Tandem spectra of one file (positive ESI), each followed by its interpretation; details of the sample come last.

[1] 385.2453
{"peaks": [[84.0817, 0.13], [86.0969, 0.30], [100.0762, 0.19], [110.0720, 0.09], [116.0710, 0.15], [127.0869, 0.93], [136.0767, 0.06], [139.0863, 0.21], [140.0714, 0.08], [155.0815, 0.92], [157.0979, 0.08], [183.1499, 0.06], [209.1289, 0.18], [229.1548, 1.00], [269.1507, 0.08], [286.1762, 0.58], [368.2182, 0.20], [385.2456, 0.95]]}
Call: C18H33N4O5+; most likely C18H32N4O5 as [M+H]+. No structure assigned. Eluted at 3.2 min.
Ranked candidates for C18H32N4O5 [M+H]+: CCC(C)C(NC(=O)C1CCCN1C(=O)CNC(=O)C(N)C(C)C)C(=O)O (in silico): 0.12; CC(C)CC(NC(=O)C1CCCN1C(=O)CNC(=O)C(N)C(C)C)C(=O)O (in silico): 0.07; none of these: 0.81

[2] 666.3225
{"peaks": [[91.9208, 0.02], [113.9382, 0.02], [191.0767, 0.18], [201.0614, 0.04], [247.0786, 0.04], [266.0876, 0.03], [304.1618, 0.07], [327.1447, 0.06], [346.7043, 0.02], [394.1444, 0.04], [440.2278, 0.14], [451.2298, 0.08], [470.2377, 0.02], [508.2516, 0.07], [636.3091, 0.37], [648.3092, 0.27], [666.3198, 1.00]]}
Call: Main product ions: 648.3092 C34H40F2N7O4+, 636.3091 C33H40F2N7O4+. Ion C34H42F2N7O5+; neutral C34H41F2N7O5, RDBE 17; structure open. Eluted at 3.4 min.

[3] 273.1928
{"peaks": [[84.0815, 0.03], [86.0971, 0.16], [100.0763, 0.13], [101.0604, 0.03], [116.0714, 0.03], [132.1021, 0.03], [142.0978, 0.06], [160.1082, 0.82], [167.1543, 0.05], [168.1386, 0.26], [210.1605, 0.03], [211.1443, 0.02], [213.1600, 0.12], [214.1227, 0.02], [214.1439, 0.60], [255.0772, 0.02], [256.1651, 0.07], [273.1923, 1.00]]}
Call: C12H25N4O3+; most likely C12H24N4O3 as [M+H]+. No structure assigned. Likely class: Carboxylic acids and derivatives. Eluted at 3.3 min.
Ranked candidates for C12H24N4O3 [M+H]+: CCC(C)C(NC(=O)CCCCNC(=N)N)C(=O)O (in silico): 0.18; CC(C)CC(NC(=O)CCCCNC(=N)N)C(=O)O (in silico): 0.04; none of these: 0.78

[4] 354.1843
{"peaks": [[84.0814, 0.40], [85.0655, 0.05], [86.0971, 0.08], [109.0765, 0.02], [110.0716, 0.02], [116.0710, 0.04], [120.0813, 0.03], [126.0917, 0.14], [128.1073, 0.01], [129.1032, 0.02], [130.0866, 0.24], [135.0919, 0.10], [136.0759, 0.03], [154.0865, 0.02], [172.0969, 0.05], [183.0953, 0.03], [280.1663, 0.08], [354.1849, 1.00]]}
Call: Fragment formulas: 130.0866 C6H12NO2+, 84.0814 C5H10N+. Composition C17H28N3O3S+; not identified further. Likely class: Carboxylic acids and derivatives. Eluted at 3.4 min.

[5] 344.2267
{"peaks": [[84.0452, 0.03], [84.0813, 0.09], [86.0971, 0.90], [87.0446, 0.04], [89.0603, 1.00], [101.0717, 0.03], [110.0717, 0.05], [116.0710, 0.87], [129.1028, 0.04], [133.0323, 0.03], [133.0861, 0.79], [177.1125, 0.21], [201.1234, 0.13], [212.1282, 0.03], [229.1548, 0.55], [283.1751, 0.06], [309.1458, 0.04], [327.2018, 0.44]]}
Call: Composition C14H34NO8+; not identified further. Likely class: Organooxygen compounds. Eluted at 3.4 min.

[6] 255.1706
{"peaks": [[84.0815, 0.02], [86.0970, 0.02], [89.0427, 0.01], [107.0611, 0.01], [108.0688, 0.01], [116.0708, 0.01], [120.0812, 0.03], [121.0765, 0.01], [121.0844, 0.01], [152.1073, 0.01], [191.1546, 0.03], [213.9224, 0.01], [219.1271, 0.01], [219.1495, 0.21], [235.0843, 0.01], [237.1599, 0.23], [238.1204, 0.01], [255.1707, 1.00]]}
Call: C13H23N2O3+; most likely C13H22N2O3 as [M+H]+. No structure assigned. Eluted at 3.4 min.
Ranked candidates for C13H22N2O3 [M+H]+: O=C(O)CCCCCCCCC(O)c1cnc[nH]1 (in silico): 0.11; none of these: 0.89

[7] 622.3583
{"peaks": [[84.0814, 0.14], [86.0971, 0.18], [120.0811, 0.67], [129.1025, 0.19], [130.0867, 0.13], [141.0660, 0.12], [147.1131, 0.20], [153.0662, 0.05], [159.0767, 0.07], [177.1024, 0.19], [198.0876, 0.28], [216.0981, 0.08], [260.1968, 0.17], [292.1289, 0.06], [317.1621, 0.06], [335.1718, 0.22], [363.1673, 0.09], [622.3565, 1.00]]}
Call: Main product ions: 198.0876 C8H12N3O3+, 120.0811 C8H10N+. C29H48N7O8+; most likely C29H47N7O8 as [M+H]+. No structure assigned. Likely class: Polypeptides. Eluted at 3.4 min.
Ranked candidates for C29H47N7O8 [M+H]+: CC(C)CC(NC(=O)C(Cc1ccccc1)NC(=O)CNC(=O)C(CO)NC(=O)C(C)N)C(=O)NC(CCCCN)C(=O)O (in silico): 0.11; none of these: 0.89

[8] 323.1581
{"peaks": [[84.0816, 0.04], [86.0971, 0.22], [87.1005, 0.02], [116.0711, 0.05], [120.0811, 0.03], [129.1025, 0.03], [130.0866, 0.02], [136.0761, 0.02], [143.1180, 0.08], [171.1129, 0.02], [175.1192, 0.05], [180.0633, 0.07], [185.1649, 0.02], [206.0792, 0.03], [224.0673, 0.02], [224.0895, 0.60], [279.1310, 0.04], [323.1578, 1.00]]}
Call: C14H24N2NaO5+; most likely C14H24N2O5 as [M+Na]+. No structure assigned. Likely class: Carboxylic acids and derivatives. Eluted at 3.4 min.
Ranked candidates for C14H24N2O5 [M+Na]+: CC(O)CC(=O)N1CCCC1C(=O)NC(C(=O)O)C(C)C (in silico): 0.10; none of these: 0.90

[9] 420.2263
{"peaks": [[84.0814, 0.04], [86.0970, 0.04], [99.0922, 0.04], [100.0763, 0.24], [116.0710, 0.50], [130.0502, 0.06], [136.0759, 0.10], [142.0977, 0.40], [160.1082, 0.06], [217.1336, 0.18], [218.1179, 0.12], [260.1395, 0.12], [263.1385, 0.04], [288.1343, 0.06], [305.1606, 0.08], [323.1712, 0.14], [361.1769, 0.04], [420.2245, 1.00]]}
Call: Fragments: 142.0977 C6H12N3O+, 116.0710 C5H10NO2+. C20H30N5O5+; most likely C20H29N5O5 as [M+H]+. No structure assigned. Likely class: Carboxylic acids and derivatives. Eluted at 3.3 min.
Ranked candidates for C20H29N5O5 [M+H]+: NC(N)=NCCCCC(=O)NC(Cc1ccc(O)cc1)C(=O)N1CCCC1C(=O)O (in silico): 0.23; none of these: 0.77

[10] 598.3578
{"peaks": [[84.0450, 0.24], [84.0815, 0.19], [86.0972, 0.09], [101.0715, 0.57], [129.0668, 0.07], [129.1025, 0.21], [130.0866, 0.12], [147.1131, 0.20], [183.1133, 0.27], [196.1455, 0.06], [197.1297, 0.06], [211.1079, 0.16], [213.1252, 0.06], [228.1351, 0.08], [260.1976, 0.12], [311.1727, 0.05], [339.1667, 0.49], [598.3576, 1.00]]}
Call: C27H48N7O8+; most likely C27H47N7O8 as [M+H]+. No structure assigned. Likely class: Polypeptides. Eluted at 3.5 min.
Ranked candidates for C27H47N7O8 [M+H]+: CC(C)CC(NC(=O)C(CCC(N)=O)NC(=O)C(NC(=O)C1CCC(=O)N1)C(C)C)C(=O)NC(CCCCN)C(=O)O (in silico): 0.08; CCC(C)C(NC(=O)C(CCC(N)=O)NC(=O)C(NC(=O)C1CCC(=O)N1)C(C)C)C(=O)NC(CCCCN)C(=O)O (in silico): 0.05; none of these: 0.87

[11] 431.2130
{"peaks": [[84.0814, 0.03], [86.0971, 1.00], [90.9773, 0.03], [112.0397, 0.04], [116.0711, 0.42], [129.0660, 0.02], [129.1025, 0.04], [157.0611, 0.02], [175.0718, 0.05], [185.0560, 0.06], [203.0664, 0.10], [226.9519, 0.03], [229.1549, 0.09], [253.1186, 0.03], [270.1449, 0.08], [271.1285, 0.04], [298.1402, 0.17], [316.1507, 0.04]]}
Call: Fragment formulas: 298.1402 C13H20N3O5+, 116.0711 C5H10NO2+, 86.0971 C5H12N+. C18H31N4O8+; most likely C18H30N4O8 as [M+H]+. No structure assigned. Likely class: Polypeptides. Eluted at 3.4 min.
Ranked candidates for C18H30N4O8 [M+H]+: CC(C)CC(NC(=O)C(CO)NC(=O)C(N)CC(=O)O)C(=O)N1CCCC1C(=O)O (in silico): 0.05; CCC(C)C(NC(=O)C(CO)NC(=O)C(N)CC(=O)O)C(=O)N1CCCC1C(=O)O (in silico): 0.05; CC(C)CC(NC(=O)C(CC(=O)O)NC(=O)C(N)CO)C(=O)N1CCCC1C(=O)O (in silico): 0.04; none of these: 0.86

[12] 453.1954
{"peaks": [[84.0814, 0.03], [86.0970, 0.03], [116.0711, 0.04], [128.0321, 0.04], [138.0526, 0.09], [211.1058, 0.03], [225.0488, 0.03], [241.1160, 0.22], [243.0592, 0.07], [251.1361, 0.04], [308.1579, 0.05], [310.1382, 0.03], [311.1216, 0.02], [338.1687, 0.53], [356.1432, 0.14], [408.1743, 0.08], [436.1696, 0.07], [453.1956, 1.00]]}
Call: Fragment formulas: 356.1432 C13H23N3NaO7+, 338.1687 C14H25N3NaO5+, 241.1160 C9H18N2NaO4+. C18H30N4NaO8+; most likely C18H30N4O8 as [M+Na]+. No structure assigned. Eluted at 3.3 min.

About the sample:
Organism: Mus musculus
MS platform: Q Exactive
Health: healthy
Treatment: iron-deficient diet
Material: feces
Method: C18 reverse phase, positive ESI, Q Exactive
Extract: methanol-water (4:1)
Time: day 75
Title: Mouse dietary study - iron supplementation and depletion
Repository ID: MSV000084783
